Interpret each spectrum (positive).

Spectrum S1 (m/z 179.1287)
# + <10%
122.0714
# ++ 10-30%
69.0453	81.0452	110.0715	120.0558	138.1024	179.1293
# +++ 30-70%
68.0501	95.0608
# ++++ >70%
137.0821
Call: The ion is C9H15N4+. It comes off at 23.2 min.
Fragment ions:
  68.0501: C4H6N+
  69.0453: C3H5N2+
  81.0452: C4H5N2+ (C5H10N2 lost)
  95.0608: C5H7N2+ (C4H8N2 lost)
  110.0715: C5H8N3+ (C4H7N lost)
  120.0558: C6H6N3+ (C3H9N lost)
  122.0714: C6H8N3+ (C3H7N lost)
  137.0821: C6H9N4+ (C3H6 lost)
  138.1024: C7H12N3+ (C2H3N lost)
  179.1293: precursor

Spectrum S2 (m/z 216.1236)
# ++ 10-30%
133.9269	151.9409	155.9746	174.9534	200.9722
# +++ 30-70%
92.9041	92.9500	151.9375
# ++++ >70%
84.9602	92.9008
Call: Not annotated. It comes off at 23.2 min.

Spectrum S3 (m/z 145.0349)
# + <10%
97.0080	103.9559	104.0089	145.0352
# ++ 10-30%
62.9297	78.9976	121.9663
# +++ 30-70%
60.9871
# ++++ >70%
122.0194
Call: No confident match or formula. It comes off at 23.3 min.

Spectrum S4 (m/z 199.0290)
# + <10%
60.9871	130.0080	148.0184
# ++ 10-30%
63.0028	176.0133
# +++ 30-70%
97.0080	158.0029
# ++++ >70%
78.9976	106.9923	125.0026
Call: No confident match or formula. It comes off at 23.2 min.

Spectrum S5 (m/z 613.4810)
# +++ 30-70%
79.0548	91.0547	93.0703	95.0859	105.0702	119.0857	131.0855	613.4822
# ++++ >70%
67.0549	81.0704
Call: Ion C39H65O5+, likely [M+H]+ of C39H64O5; structure open. Likely class: Glycerolipids. It comes off at 23.3 min.
Fragment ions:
  67.0549: C5H7+
  79.0548: C6H7+
  81.0704: C6H9+
  91.0547: C7H7+
  93.0703: C7H9+
  95.0859: C7H11+
  105.0702: C8H9+
  119.0857: C9H11+
  131.0855: C10H11+
  613.4822: precursor

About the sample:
Sample origin: Arabidopsis thaliana
Mass spectrometer: Q Exactive
Study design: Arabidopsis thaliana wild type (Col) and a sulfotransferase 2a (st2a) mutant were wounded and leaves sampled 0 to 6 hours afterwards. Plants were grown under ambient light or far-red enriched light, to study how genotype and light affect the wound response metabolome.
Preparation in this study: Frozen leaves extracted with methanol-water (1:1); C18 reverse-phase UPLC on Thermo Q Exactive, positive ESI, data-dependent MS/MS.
Sample metadata: method: C18 reverse phase, positive ESI, Q Exactive; genotype: sulfotransferase 2a mutant; material: leaves; setting: far-red enriched light; treatment: wounding; time: 1 h after wounding; extract: methanol-water (1:1)
Title: Athaliana WT mutant 0-6h positive mode
Accession: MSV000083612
